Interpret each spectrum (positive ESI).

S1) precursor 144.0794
  96.0787,3
  97.9677,4
  98.9660,5
  102.0436,4
  103.0538,11 = C8H7+ loss of C2H3N
  107.9480,3
  113.0274,4
  113.9648,4
  115.0530,100 = C9H7+ loss of CH3N
  116.0578,16
  117.0564,65
  118.0622,10
  127.0516,20 = C10H7+ loss of NH3
  128.0482,14 = C9H6N+ loss of CH4
  128.9372,3
  129.0543,8
  142.0644,27
  144.0793,88 = precursor
Result: Ion formula C10H10N+; adduct and structure open. Eluted at 97 s.

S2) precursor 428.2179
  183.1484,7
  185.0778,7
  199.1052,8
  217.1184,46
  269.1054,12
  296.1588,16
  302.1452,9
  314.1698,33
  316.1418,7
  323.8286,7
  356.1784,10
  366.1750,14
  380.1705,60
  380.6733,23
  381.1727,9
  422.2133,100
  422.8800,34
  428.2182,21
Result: Unassigned. Eluted at 220 s.

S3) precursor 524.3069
  98.0585,2
  126.0538,2
  167.1172,1
  183.1490,12 = C10H19N2O+
  195.1117,3
  211.1438,12
  212.1475,1
  213.1239,1
  217.1178,39
  218.1210,4
  219.1234,1
  308.1971,2
  314.1708,100
  315.1740,14
  316.1760,2
  427.2549,1
  524.3072,10 = precursor
Result: Likely formula C25H41N5O7 ([M+H]+, ion C25H42N5O7+). Likely class: Polypeptides. Eluted at 213 s.
Ranked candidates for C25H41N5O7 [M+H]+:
- CCC(C)C(NC(=O)C1CCCN1)C(=O)N1CCCC1C(=O)N1CCCC1C(=O)NC(C(=O)O)C(C)O (in silico), p=0.16
- CC(C)CC(NC(=O)C1CCCN1)C(=O)N1CCCC1C(=O)N1CCCC1C(=O)NC(C(=O)O)C(C)O (in silico), p=0.08
- something else, p=0.76

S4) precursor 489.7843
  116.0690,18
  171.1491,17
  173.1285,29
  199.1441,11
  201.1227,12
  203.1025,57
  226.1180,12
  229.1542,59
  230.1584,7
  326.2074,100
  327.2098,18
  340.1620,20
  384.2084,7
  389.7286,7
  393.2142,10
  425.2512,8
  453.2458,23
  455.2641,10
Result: Not annotated. Eluted at 331 s.

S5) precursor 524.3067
  98.0584,1
  126.0535,3
  167.1178,1
  183.1490,10 = C10H19N2O+
  195.1126,3
  211.1440,10
  212.1468,2
  217.1179,34
  218.1209,4
  296.1598,1
  308.1968,2
  314.1706,100
  315.1738,16
  316.1766,3
  524.3074,11 = precursor
Result: Likely formula C25H41N5O7 ([M+H]+, ion C25H42N5O7+). Eluted at 225 s.
Ranked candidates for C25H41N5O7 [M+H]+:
- CCC(C)C(NC(=O)C1CCCN1)C(=O)N1CCCC1C(=O)N1CCCC1C(=O)NC(C(=O)O)C(C)O (in silico), p=0.16
- CC(C)CC(NC(=O)C1CCCN1)C(=O)N1CCCC1C(=O)N1CCCC1C(=O)NC(C(=O)O)C(C)O (in silico), p=0.08
- something else, p=0.76

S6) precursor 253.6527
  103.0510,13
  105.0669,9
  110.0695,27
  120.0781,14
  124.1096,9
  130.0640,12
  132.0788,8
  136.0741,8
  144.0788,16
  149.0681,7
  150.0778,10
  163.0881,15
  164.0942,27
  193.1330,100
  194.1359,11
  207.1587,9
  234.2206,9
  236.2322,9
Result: Unassigned. Eluted at 223 s.

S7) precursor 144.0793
  102.0456,10
  103.0536,5 = C8H7+ loss of C2H3N
  105.0418,4
  112.0835,3
  115.0529,100 = C9H7+ loss of CH3N
  116.0580,19
  117.0554,78
  117.0675,55 = C9H9+ loss of HCN
  118.0640,13 = C8H8N+ loss of C2H2
  118.9390,3
  126.0432,7
  127.0520,20 = C10H7+ loss of NH3
  128.0504,5
  129.0540,5
  133.0128,3
  141.0544,4
  142.0631,16
  144.0792,93 = precursor
Result: Ion formula C10H10N+; adduct and structure open. Eluted at 291 s.

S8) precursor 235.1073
  103.0528,6 = C8H7+
  105.0673,4 = C8H9+
  120.0413,7
  120.0793,9 = C8H10N+
  122.0596,6 = C7H8NO+
  130.0632,16 = C9H8N+
  144.0805,6 = C10H10N+ loss of C2H5NO3
  146.0620,5
  161.0704,4 = C9H9N2O+ loss of C3H6O2
  162.0558,4
  166.0516,4
  172.0749,22 = C11H10NO+ loss of CH5NO2
  189.0653,18 = C10H9N2O2+ loss of C2H6O
  199.0863,6 = C12H11N2O+ loss of 2 H2O
  200.0708,31 = C12H10NO2+ loss of H2O + NH3
  201.0746,7
  217.0953,15 = C12H13N2O2+ loss of H2O
  235.1072,100 = precursor
Result: Likely formula C12H14N2O3 ([M+H]+, ion C12H15N2O3+). Eluted at 97 s.

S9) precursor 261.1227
  96.0430,3 = C5H6NO+
  98.0580,30 = C5H8NO+
  107.0473,100 = C7H7O+ hydroxybenzyl
  108.0516,7
  110.0575,2
  113.0693,13 = C5H9N2O+
  118.0626,2 = C8H8N+
  119.0474,12 = C8H7O+
  130.0641,10
  136.0745,64 = C8H10NO+ tyrosine immonium
  137.0773,4
  147.0424,6 = C9H7O2+
  153.0654,3 = C7H9N2O2+
  154.0724,18
  155.0799,17 = C7H11N2O2+
  156.0835,3
  233.1279,3 = C13H17N2O2+ loss of CO
  261.1240,10
Result: Level 2: cyclo(tyrosyl-prolyl) | C14H16N2O3 | [M+H]+ | c1cc(O)ccc1CC1NC(=O)C2CCCN2C1=O. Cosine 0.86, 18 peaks. Eluted at 106 s.

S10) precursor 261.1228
  96.0429,5 = C5H6NO+
  98.0580,28 = C5H8NO+
  107.0474,100 = C7H7O+ hydroxybenzyl
  108.0510,7
  113.0697,13 = C5H9N2O+
  118.0623,2 = C8H8N+
  119.0475,13 = C8H7O+
  130.0636,3
  136.0745,82 = C8H10NO+ tyrosine immonium
  137.0763,6
  144.0794,5
  147.0434,4 = C9H7O2+
  153.0664,3
  154.0722,22
  155.0802,18 = C7H11N2O2+
  188.1075,4
  233.1278,4 = C13H17N2O2+ loss of CO
  261.1227,10 = precursor
Result: Level 2: cyclo(tyrosyl-prolyl) | C14H16N2O3 | [M+H]+ | O=C1NC(Cc2ccc(O)cc2)C(=O)N2CCCC12. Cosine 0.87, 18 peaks. Eluted at 141 s.

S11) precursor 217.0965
  104.0472,8 = C7H6N+
  106.0637,13 = C7H8N+
  118.0662,12
  120.0428,80 = C7H6NO+ loss of C5H7NO
  123.0531,9 = C6H7N2O+ loss of C6H6O
  124.0618,8
  133.0509,24
  143.0714,11
  144.0796,96 = C10H10N+ loss of C2H3NO2
  145.0826,8
  146.0586,17 = C9H8NO+ loss of C3H5NO
  148.0393,25 = C8H6NO2+ loss of C4H7N
  161.0709,24 = C9H9N2O+ loss of C3H4O
  161.1056,18 = C10H13N2+ loss of C2O2
  162.0556,13
  189.0656,53 = C10H9N2O2+ loss of C2H4
  189.1022,20 = C11H13N2O+ loss of CO
  217.0968,100 = precursor
Result: Tentative composition C12H13N2O2+. Eluted at 179 s.

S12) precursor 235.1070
  108.0431,1 = C6H6NO+
  120.0429,2 = C7H6NO+
  122.0586,2 = C7H8NO+
  130.0633,2 = C9H8N+
  136.0376,2 = C7H6NO2+ loss of C5H9NO
  144.0790,3 = C10H10N+ loss of C2H5NO3
  146.0586,2 = C9H8NO+ loss of C3H7NO2
  148.0377,2 = C8H6NO2+ loss of C4H9NO
  162.0559,2
  164.0341,2 = C8H6NO3+ loss of C4H9N
  166.0496,5 = C8H8NO3+ loss of C4H7N
  172.0756,15 = C11H10NO+ loss of CH5NO2
  189.0659,5 = C10H9N2O2+ loss of C2H6O
  199.0861,2 = C12H11N2O+ loss of 2 H2O
  200.0701,20 = C12H10NO2+ loss of H2O + NH3
  201.0732,2
  217.0963,2 = C12H13N2O2+ loss of H2O
  235.1071,100 = precursor
Result: Likely formula C12H14N2O3 ([M+H]+, ion C12H15N2O3+). Eluted at 161 s.

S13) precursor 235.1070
  120.0431,4 = C7H6NO+
  122.0600,2 = C7H8NO+
  130.0639,7 = C9H8N+
  134.0586,2 = C8H8NO+
  136.0374,2 = C7H6NO2+ loss of C5H9NO
  144.0794,5 = C10H10N+ loss of C2H5NO3
  145.0638,2 = C10H9O+ loss of C2H6N2O2
  148.0371,2 = C8H6NO2+ loss of C4H9NO
  170.0617,2
  172.0747,13 = C11H10NO+ loss of CH5NO2
  173.0787,2
  189.0651,5 = C10H9N2O2+ loss of C2H6O
  190.0721,3
  191.1172,2 = C11H15N2O+ loss of CO2
  199.0866,3 = C12H11N2O+ loss of 2 H2O
  200.0704,19 = C12H10NO2+ loss of H2O + NH3
  217.0981,2
  235.1076,100 = precursor
Result: Likely formula C12H14N2O3 ([M+H]+, ion C12H15N2O3+). Eluted at 155 s.

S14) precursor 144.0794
  95.0471,1
  101.0365,2
  102.0443,3
  103.0523,7 = C8H7+ loss of C2H3N
  104.0482,2
  105.0431,2
  115.0526,100 = C9H7+ loss of CH3N
  116.0577,16
  117.0561,59
  117.0670,46 = C9H9+ loss of HCN
  118.0618,6
  126.0449,3
  127.0527,13 = C10H7+ loss of NH3
  128.0490,11 = C9H6N+ loss of CH4
  129.0536,4
  141.0558,2
  142.0639,16
  144.0791,97 = precursor
Result: Ion formula C10H10N+; adduct and structure open. Eluted at 140 s.

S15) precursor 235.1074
  108.0428,5 = C6H6NO+
  109.0501,3
  110.0582,3 = C6H8NO+
  120.0427,11 = C7H6NO+
  122.0585,5 = C7H8NO+
  136.0380,11 = C7H6NO2+ loss of C5H9NO
  138.0534,4 = C7H8NO2+ loss of C5H7NO
  144.0793,3 = C10H10N+ loss of C2H5NO3
  146.0590,4 = C9H8NO+ loss of C3H7NO2
  148.0380,7 = C8H6NO2+ loss of C4H9NO
  166.0497,3 = C8H8NO3+ loss of C4H7N
  172.0753,13 = C11H10NO+ loss of CH5NO2
  189.0656,17 = C10H9N2O2+ loss of C2H6O
  189.1022,5 = C11H13N2O+ loss of CH2O2
  200.0703,17 = C12H10NO2+ loss of H2O + NH3
  217.0970,30 = C12H13N2O2+ loss of H2O
  218.1005,4
  235.1074,100 = precursor
Result: Likely formula C12H14N2O3 ([M+H]+, ion C12H15N2O3+). Eluted at 184 s.
Ranked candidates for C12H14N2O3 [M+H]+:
- Kleboxymycin, O=C1c2cccc(O)c2NC(O)C2CCCN12, p=0.33
- O=C1c2cc(O)ccc2NC(O)C2CCCN12 (in silico), p=0.04
- something else, p=0.63

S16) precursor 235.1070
  108.0428,5 = C6H6NO+
  109.0497,3
  120.0429,8 = C7H6NO+
  122.0585,5 = C7H8NO+
  136.0382,10 = C7H6NO2+ loss of C5H9NO
  138.0539,3 = C7H8NO2+ loss of C5H7NO
  144.0794,3 = C10H10N+ loss of C2H5NO3
  146.0588,5 = C9H8NO+ loss of C3H7NO2
  148.0382,6 = C8H6NO2+ loss of C4H9NO
  162.0547,3 = C9H8NO2+ loss of C3H7NO
  166.0498,4 = C8H8NO3+ loss of C4H7N
  172.0755,16 = C11H10NO+ loss of CH5NO2
  189.0657,16 = C10H9N2O2+ loss of C2H6O
  189.1017,4 = C11H13N2O+ loss of CH2O2
  200.0705,20 = C12H10NO2+ loss of H2O + NH3
  217.0965,20 = C12H13N2O2+ loss of H2O
  218.1001,3
  235.1071,100 = precursor
Result: Likely formula C12H14N2O3 ([M+H]+, ion C12H15N2O3+). Eluted at 178 s.

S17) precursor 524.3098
  98.0576,1
  126.0537,3
  167.1170,1
  183.1491,11 = C10H19N2O+
  184.1525,2
  195.1125,4
  211.1437,11
  212.1465,1
  217.1179,40
  218.1209,4
  296.1603,2
  308.1957,2
  314.1706,100
  315.1741,15
  316.1761,2
  427.2542,1
  524.3073,11 = precursor
Result: Likely formula C25H41N5O7 ([M+H]+, ion C25H42N5O7+). Eluted at 216 s.
Ranked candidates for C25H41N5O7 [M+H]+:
- CCC(C)C(NC(=O)C1CCCN1)C(=O)N1CCCC1C(=O)N1CCCC1C(=O)NC(C(=O)O)C(C)O (in silico), p=0.16
- CC(C)CC(NC(=O)C1CCCN1)C(=O)N1CCCC1C(=O)N1CCCC1C(=O)NC(C(=O)O)C(C)O (in silico), p=0.08
- something else, p=0.76

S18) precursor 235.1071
  108.0427,3 = C6H6NO+
  118.0629,2 = C8H8N+
  120.0432,3 = C7H6NO+
  122.0581,1 = C7H8NO+
  130.0636,3 = C9H8N+
  136.0383,2 = C7H6NO2+ loss of C5H9NO
  144.0796,2 = C10H10N+ loss of C2H5NO3
  146.0588,3 = C9H8NO+ loss of C3H7NO2
  148.0366,2 = C8H6NO2+ loss of C4H9NO
  166.0495,4 = C8H8NO3+ loss of C4H7N
  172.0751,16 = C11H10NO+ loss of CH5NO2
  173.0782,2
  174.0918,2
  189.0650,5 = C10H9N2O2+ loss of C2H6O
  200.0701,20 = C12H10NO2+ loss of H2O + NH3
  201.0735,3
  217.0959,2 = C12H13N2O2+ loss of H2O
  235.1072,100 = precursor
Result: Likely formula C12H14N2O3 ([M+H]+, ion C12H15N2O3+). Eluted at 159 s.

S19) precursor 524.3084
  126.0538,2
  167.1177,2
  183.1487,10 = C10H19N2O+
  195.1116,2
  211.1431,11 = C11H19N2O2+
  212.1476,1
  213.1228,1
  217.1181,33
  218.1217,3
  296.1609,1
  308.1975,3
  314.1707,100
  315.1743,16
  316.1760,3
  427.2558,2
  524.3079,12 = precursor
Result: Likely formula C25H41N5O7 ([M+H]+, ion C25H42N5O7+). Likely class: Polypeptides. Eluted at 210 s.
Ranked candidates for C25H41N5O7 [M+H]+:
- CCC(C)C(NC(=O)C1CCCN1)C(=O)N1CCCC1C(=O)N1CCCC1C(=O)NC(C(=O)O)C(C)O (in silico), p=0.16
- CC(C)CC(NC(=O)C1CCCN1)C(=O)N1CCCC1C(=O)N1CCCC1C(=O)NC(C(=O)O)C(C)O (in silico), p=0.08
- something else, p=0.76

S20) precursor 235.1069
  108.0428,4 = C6H6NO+
  109.0503,3
  120.0428,8 = C7H6NO+
  122.0588,4 = C7H8NO+
  136.0382,9 = C7H6NO2+ loss of C5H9NO
  138.0536,2 = C7H8NO2+ loss of C5H7NO
  144.0792,3 = C10H10N+ loss of C2H5NO3
  146.0588,4 = C9H8NO+ loss of C3H7NO2
  148.0383,5 = C8H6NO2+ loss of C4H9NO
  162.0547,2 = C9H8NO2+ loss of C3H7NO
  166.0498,3 = C8H8NO3+ loss of C4H7N
  172.0755,15 = C11H10NO+ loss of CH5NO2
  189.0658,14 = C10H9N2O2+ loss of C2H6O
  189.1018,3 = C11H13N2O+ loss of CH2O2
  200.0704,20 = C12H10NO2+ loss of H2O + NH3
  217.0967,21 = C12H13N2O2+ loss of H2O
  218.1003,3
  235.1073,100 = precursor
Result: Likely formula C12H14N2O3 ([M+H]+, ion C12H15N2O3+). Eluted at 187 s.
Ranked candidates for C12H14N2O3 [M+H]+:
- Kleboxymycin, O=C1c2cccc(O)c2NC(O)C2CCCN12, p=0.33
- O=C1c2cc(O)ccc2NC(O)C2CCCN12 (in silico), p=0.04
- something else, p=0.63

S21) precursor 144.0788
  95.0472,1
  101.0371,2
  102.0444,4
  103.0523,6 = C8H7+ loss of C2H3N
  104.0481,2
  105.0434,2
  115.0527,100 = C9H7+ loss of CH3N
  116.0579,14
  117.0561,60
  117.0669,45 = C9H9+ loss of HCN
  118.0624,6
  126.0453,2
  127.0526,13 = C10H7+ loss of NH3
  128.0491,10 = C9H6N+ loss of CH4
  129.0548,4
  141.0560,2
  142.0638,17
  144.0792,91 = precursor
Result: Ion formula C10H10N+; adduct and structure open. Eluted at 133 s.

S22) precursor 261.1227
  96.0428,3
  98.0583,29 = C5H8NO+
  99.0623,2
  107.0474,100 = C7H7O+ hydroxybenzyl
  108.0503,7
  113.0695,12 = C5H9N2O+
  114.0536,2 = C5H8NO2+
  119.0480,13 = C8H7O+
  136.0744,79 = C8H10NO+ tyrosine immonium
  137.0778,5
  144.0797,6
  147.0431,4 = C9H7O2+
  153.0651,3 = C7H9N2O2+
  154.0723,27
  155.0801,15 = C7H11N2O2+
  188.1070,3 = C12H14NO+ loss of C2H3NO2
  233.1287,3 = C13H17N2O2+ loss of CO
  261.1231,9 = precursor
Result: Level 2: cyclo(tyrosyl-prolyl) | C14H16N2O3 | [M+H]+ | O=C1NC(Cc2ccc(O)cc2)C(=O)N2CCCC12. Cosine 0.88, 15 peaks. Eluted at 143 s.

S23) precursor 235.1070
  115.0524,1 = C9H7+
  120.0427,3 = C7H6NO+
  122.0585,2 = C7H8NO+
  130.0632,2 = C9H8N+
  136.0378,3 = C7H6NO2+ loss of C5H9NO
  144.0797,3 = C10H10N+ loss of C2H5NO3
  146.0588,2 = C9H8NO+ loss of C3H7NO2
  148.0374,3 = C8H6NO2+ loss of C4H9NO
  162.0550,2 = C9H8NO2+ loss of C3H7NO
  164.0339,1 = C8H6NO3+ loss of C4H9N
  166.0499,4 = C8H8NO3+ loss of C4H7N
  172.0754,19 = C11H10NO+ loss of CH5NO2
  189.0661,5 = C10H9N2O2+ loss of C2H6O
  199.0851,2 = C12H11N2O+ loss of 2 H2O
  200.0703,22 = C12H10NO2+ loss of H2O + NH3
  201.0741,3
  217.0969,2 = C12H13N2O2+ loss of H2O
  235.1073,100 = precursor
Result: Likely formula C12H14N2O3 ([M+H]+, ion C12H15N2O3+). Eluted at 164 s.

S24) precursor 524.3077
  126.0534,2
  167.1188,1
  183.1493,13 = C10H19N2O+
  195.1130,2
  199.1066,2
  211.1437,11
  217.1180,37
  218.1217,4
  296.1625,2
  308.1960,3
  314.1703,100
  315.1743,19
  316.1773,1
  427.2559,2
  524.3076,10 = precursor
Result: Likely formula C25H41N5O7 ([M+H]+, ion C25H42N5O7+). Eluted at 203 s.
Ranked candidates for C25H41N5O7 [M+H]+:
- CCC(C)C(NC(=O)C1CCCN1)C(=O)N1CCCC1C(=O)N1CCCC1C(=O)NC(C(=O)O)C(C)O (in silico), p=0.16
- CC(C)CC(NC(=O)C1CCCN1)C(=O)N1CCCC1C(=O)N1CCCC1C(=O)NC(C(=O)O)C(C)O (in silico), p=0.08
- something else, p=0.76

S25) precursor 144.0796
  100.9301,2
  101.0357,2
  102.0442,3
  103.0540,5 = C8H7+ loss of C2H3N
  115.0524,100 = C9H7+ loss of CH3N
  116.0574,18
  117.0562,67
  118.0602,5
  127.0532,13 = C10H7+ loss of NH3
  128.0497,8 = C9H6N+ loss of CH4
  128.9350,2
  129.0430,6
  129.0555,7
  130.0579,2
  140.0480,3
  141.0598,2
  142.0633,12
  144.0790,70 = precursor
Result: Ion formula C10H10N+; adduct and structure open. Eluted at 288 s.

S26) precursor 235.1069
  108.0428,7 = C6H6NO+
  109.0503,4
  110.0585,4 = C6H8NO+
  120.0429,13 = C7H6NO+
  122.0584,7 = C7H8NO+
  136.0381,17 = C7H6NO2+ loss of C5H9NO
  138.0539,5 = C7H8NO2+ loss of C5H7NO
  146.0591,6 = C9H8NO+ loss of C3H7NO2
  148.0383,10 = C8H6NO2+ loss of C4H9NO
  161.0708,3 = C9H9N2O+ loss of C3H6O2
  161.1070,4 = C10H13N2+ loss of C2H2O3
  172.0756,15 = C11H10NO+ loss of CH5NO2
  189.0656,23 = C10H9N2O2+ loss of C2H6O
  189.1022,7 = C11H13N2O+ loss of CH2O2
  200.0703,17 = C12H10NO2+ loss of H2O + NH3
  217.0969,40 = C12H13N2O2+ loss of H2O
  218.0998,5
  235.1075,100 = precursor
Result: Likely formula C12H14N2O3 ([M+H]+, ion C12H15N2O3+). Eluted at 181 s.
Ranked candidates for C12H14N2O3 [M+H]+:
- Kleboxymycin, O=C1c2cccc(O)c2NC(O)C2CCCN12, p=0.33
- O=C1c2cc(O)ccc2NC(O)C2CCCN12 (in silico), p=0.04
- something else, p=0.63

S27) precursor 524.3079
  98.0582,1
  126.0539,4
  183.1491,9 = C10H19N2O+
  195.1126,2
  211.1439,12
  212.1448,1
  213.1236,1
  217.1178,36
  218.1211,2
  296.1618,1
  308.1950,2
  314.1708,100
  315.1726,13
  316.1765,2
  427.2534,2
  524.3065,11 = precursor
Result: Likely formula C25H41N5O7 ([M+H]+, ion C25H42N5O7+). Eluted at 206 s.
Ranked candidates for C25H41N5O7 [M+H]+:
- CCC(C)C(NC(=O)C1CCCN1)C(=O)N1CCCC1C(=O)N1CCCC1C(=O)NC(C(=O)O)C(C)O (in silico), p=0.16
- CC(C)CC(NC(=O)C1CCCN1)C(=O)N1CCCC1C(=O)N1CCCC1C(=O)NC(C(=O)O)C(C)O (in silico), p=0.08
- something else, p=0.76

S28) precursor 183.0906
  97.9669,2
  114.0447,1
  115.0527,73 = C9H7+ loss of C3H4N2
  116.0559,7
  128.0598,2
  129.0670,1 = C10H9+ loss of C2H2N2
  140.0478,5 = C10H6N+ loss of C2H5N
  141.0558,5
  142.0638,8 = C10H8N+ loss of C2H3N
  143.0662,1
  154.0641,2 = C11H8N+ loss of CH3N
  156.0800,2 = C11H10N+ loss of HCN
  166.0633,1
  167.0603,3 = C11H7N2+ loss of CH4
  168.0683,11
  169.0732,2
  181.0763,3
  183.0913,100 = precursor
Result: [M+H]+ of Harman (C12H10N2); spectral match. Cc1nccc2c1[nH]c1ccccc12. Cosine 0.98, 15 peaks. Eluted at 251 s.

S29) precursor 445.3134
  99.0898,41 = C5H11N2+
  100.0741,13 = C5H10NO+
  110.0698,8 = C5H8N3+
  116.0687,11 = C5H10NO2+
  128.1058,12 = C7H14NO+
  129.1021,6 = C6H13N2O+
  141.1113,12 = C6H13N4+
  142.0961,8 = C6H12N3O+
  212.1753,8
  237.1707,6 = C12H21N4O+
  255.1819,6
  269.1857,6
  367.2701,16 = C19H35N4O3+ loss of CH6N2O2
  409.2914,46 = C20H37N6O3+ loss of 2 H2O
  410.2935,11
  427.3017,100 = C20H39N6O4+ loss of H2O
  428.3050,20
  445.3119,30 = precursor
Result: Ion formula C20H41N6O5+; adduct and structure open. This ion alone may not settle the call. Eluted at 261 s.

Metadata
Organism: Xenorhabdus
Instrument: impact
Preparation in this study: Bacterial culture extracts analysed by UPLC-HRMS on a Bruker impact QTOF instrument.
Data set: Xenorhabdus Photorhabdus GoetheUni
Keywords: Xenorhabdus, Photorhabus
Repository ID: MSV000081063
